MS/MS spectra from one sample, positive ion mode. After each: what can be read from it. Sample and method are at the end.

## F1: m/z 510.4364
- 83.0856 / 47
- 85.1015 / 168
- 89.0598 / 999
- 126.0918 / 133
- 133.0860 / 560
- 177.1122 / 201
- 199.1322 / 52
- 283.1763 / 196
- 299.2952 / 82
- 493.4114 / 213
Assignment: Ion C27H60NO7+, likely [M+NH4]+ of C27H56O7; structure open. Retention 11.7 min.
Assigned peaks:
- m/z 83.0856 C6H11+
- m/z 85.1015 C6H13+
- m/z 199.1322 C11H19O3+
- m/z 283.1763 C12H27O7+
- m/z 493.4114 C27H57O7+ (loss of NH3)
Structure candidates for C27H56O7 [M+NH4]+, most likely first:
- CCCCCCCCCCCCCCCOCCOCCOCCOCCOCCOCCO: 0.50
- something else: 0.50

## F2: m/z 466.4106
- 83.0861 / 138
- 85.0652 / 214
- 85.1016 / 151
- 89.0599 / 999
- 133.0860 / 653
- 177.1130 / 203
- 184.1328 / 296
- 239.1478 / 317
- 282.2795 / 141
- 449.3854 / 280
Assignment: Ion formula C25H56NO6+; adduct and structure open. Likely class: Organooxygen compounds. Retention 11.7 min.
Assigned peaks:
- m/z 83.0861 C6H11+
- m/z 85.0652 C5H9O+
- m/z 85.1016 C6H13+
- m/z 184.1328 C10H18NO2+

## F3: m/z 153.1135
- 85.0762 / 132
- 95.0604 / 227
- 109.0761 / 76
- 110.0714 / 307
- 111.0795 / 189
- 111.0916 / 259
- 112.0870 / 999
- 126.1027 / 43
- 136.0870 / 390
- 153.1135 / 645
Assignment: Ion formula C7H13N4+; adduct and structure open. Retention 11.8 min.
Assigned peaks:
- m/z 85.0762 C4H9N2+ (loss of C3H4N2)
- m/z 95.0604 C5H7N2+ (loss of C2H6N2)
- m/z 109.0761 C6H9N2+ (loss of CH4N2)
- m/z 110.0714 C5H8N3+ (loss of C2H5N)
- m/z 111.0916 C6H11N2+ (loss of CH2N2)
- m/z 112.0870 C5H10N3+ (loss of C2H3N)
- m/z 126.1027 C6H12N3+ (loss of HCN)
- m/z 136.0870 C7H10N3+ (loss of NH3)
- m/z 153.1135 C7H13N4+ (precursor)

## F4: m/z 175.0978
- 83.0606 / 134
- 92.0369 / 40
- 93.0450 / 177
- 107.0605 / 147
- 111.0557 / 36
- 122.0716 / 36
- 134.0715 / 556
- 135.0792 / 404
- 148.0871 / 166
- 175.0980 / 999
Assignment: Ion formula C9H11N4+; adduct and structure open. Retention 11.8 min.
Assigned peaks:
- m/z 83.0606 C4H7N2+ (loss of C5H4N2)
- m/z 93.0450 C5H5N2+ (loss of C4H6N2)
- m/z 107.0605 C6H7N2+ (loss of C3H4N2)
- m/z 122.0716 C6H8N3+ (loss of C3H3N)
- m/z 134.0715 C7H8N3+ (loss of C2H3N)
- m/z 135.0792 C7H9N3+•
- m/z 148.0871 C8H10N3+ (loss of HCN)
- m/z 175.0980 C9H11N4+ (precursor)

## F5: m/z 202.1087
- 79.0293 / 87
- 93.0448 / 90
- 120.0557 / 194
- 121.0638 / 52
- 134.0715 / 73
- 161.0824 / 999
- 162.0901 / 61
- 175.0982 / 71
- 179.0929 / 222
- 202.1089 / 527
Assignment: Ion formula C10H12N5+; adduct and structure open. Retention 11.8 min.
Assigned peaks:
- m/z 79.0293 C4H3N2+
- m/z 93.0448 C5H5N2+
- m/z 120.0557 C6H6N3+ (loss of C4H6N2)
- m/z 134.0715 C7H8N3+ (loss of C3H4N2)
- m/z 161.0824 C8H9N4+ (loss of C2H3N)
- m/z 175.0982 C9H11N4+ (loss of HCN)
- m/z 202.1089 C10H12N5+ (precursor)

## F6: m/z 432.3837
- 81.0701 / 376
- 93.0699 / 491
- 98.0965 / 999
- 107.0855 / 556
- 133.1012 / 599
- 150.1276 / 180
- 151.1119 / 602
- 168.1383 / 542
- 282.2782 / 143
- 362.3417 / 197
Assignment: Ion C28H50NO2+, likely [M+H]+ of C28H49NO2; structure open. Retention 11.9 min.
Assigned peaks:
- m/z 81.0701 C6H9+
- m/z 93.0699 C7H9+
- m/z 98.0965 C6H12N+
- m/z 107.0855 C8H11+
- m/z 133.1012 C10H13+
- m/z 150.1276 C10H16N+
- m/z 151.1119 C10H15O+
- m/z 168.1383 C10H18NO+
- m/z 362.3417 C24H44NO+ (loss of C4H6O)

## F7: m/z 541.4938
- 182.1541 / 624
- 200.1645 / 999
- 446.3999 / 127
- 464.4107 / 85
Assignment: Ion formula probably C32H65N2O4+. Retention 11.9 min.
Assigned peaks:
- m/z 182.1541 C11H20NO+
- m/z 200.1645 C11H22NO2+
- m/z 446.3999 C29H52NO2+ (loss of C3H13NO2)
- m/z 464.4107 C29H54NO3+ (loss of C3H11NO)

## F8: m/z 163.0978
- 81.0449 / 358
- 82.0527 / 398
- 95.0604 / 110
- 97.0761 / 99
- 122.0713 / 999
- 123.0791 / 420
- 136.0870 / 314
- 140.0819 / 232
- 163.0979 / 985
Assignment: Ion formula C8H11N4+; adduct and structure open. Retention 11.9 min.
Assigned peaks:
- m/z 81.0449 C4H5N2+ (loss of C4H6N2)
- m/z 95.0604 C5H7N2+ (loss of C3H4N2)
- m/z 97.0761 C5H9N2+ (loss of C3H2N2)
- m/z 122.0713 C6H8N3+ (loss of C2H3N)
- m/z 123.0791 C6H9N3+•
- m/z 136.0870 C7H10N3+ (loss of HCN)
- m/z 163.0979 C8H11N4+ (precursor)

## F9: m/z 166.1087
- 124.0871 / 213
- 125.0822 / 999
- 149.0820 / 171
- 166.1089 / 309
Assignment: Ion formula C7H12N5+; adduct and structure open. Retention 11.9 min.
Assigned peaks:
- m/z 124.0871 C6H10N3+ (loss of CH2N2)
- m/z 125.0822 C5H9N4+ (loss of C2H3N)
- m/z 149.0820 C7H9N4+ (loss of NH3)
- m/z 166.1089 C7H12N5+ (precursor)

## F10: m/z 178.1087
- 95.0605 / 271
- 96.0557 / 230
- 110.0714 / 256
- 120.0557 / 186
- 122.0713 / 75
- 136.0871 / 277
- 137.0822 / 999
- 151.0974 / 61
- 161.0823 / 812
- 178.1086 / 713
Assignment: Ion formula C8H12N5+; adduct and structure open. Retention 11.9 min.
Assigned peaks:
- m/z 95.0605 C5H7N2+ (loss of C3H5N3)
- m/z 96.0557 C4H6N3+ (loss of C4H6N2)
- m/z 110.0714 C5H8N3+ (loss of C3H4N2)
- m/z 120.0557 C6H6N3+ (loss of C2H6N2)
- m/z 122.0713 C6H8N3+ (loss of C2H4N2)
- m/z 136.0871 C7H10N3+ (loss of CH2N2)
- m/z 137.0822 C6H9N4+ (loss of C2H3N)
- m/z 151.0974 C7H11N4+ (loss of HCN)
- m/z 161.0823 C8H9N4+ (loss of NH3)
- m/z 178.1086 C8H12N5+ (precursor)

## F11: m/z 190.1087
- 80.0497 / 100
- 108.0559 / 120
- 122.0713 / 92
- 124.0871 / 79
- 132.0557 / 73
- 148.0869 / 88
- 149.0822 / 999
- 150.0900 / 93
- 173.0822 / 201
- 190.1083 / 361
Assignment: Ion formula C9H12N5+; adduct and structure open. Retention 11.9 min.
Assigned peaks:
- m/z 80.0497 C5H6N+
- m/z 108.0559 C5H6N3+ (loss of C4H6N2)
- m/z 122.0713 C6H8N3+ (loss of C3H4N2)
- m/z 124.0871 C6H10N3+ (loss of C3H2N2)
- m/z 132.0557 C7H6N3+ (loss of C2H6N2)
- m/z 148.0869 C8H10N3+ (loss of CH2N2)
- m/z 149.0822 C7H9N4+ (loss of C2H3N)
- m/z 173.0822 C9H9N4+ (loss of NH3)
- m/z 190.1083 C9H12N5+ (precursor)

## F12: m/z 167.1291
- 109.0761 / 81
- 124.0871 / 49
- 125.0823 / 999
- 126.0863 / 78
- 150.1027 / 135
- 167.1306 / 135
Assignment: Ion C8H15N4+, likely [M+H]+ of C8H14N4; structure open. Retention 11.9 min.
Assigned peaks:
- m/z 109.0761 C6H9N2+ (loss of C2H6N2)
- m/z 124.0871 C6H10N3+ (loss of C2H5N)
- m/z 125.0823 C5H9N4+ (loss of C3H6)
- m/z 150.1027 C8H12N3+ (loss of NH3)
- m/z 167.1306 C8H15N4+ (precursor)

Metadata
Source given for the study: environmental samples
MS platform: Q Exactive
Preparation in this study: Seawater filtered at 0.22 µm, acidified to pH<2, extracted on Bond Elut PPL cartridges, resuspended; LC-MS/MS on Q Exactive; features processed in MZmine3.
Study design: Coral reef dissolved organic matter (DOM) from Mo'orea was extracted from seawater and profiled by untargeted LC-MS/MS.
Sample: material: seawater DOM (PPL extract); method: Q Exactive LC-MS/MS, PPL extract; setting: coral reef, Mo'orea
Study: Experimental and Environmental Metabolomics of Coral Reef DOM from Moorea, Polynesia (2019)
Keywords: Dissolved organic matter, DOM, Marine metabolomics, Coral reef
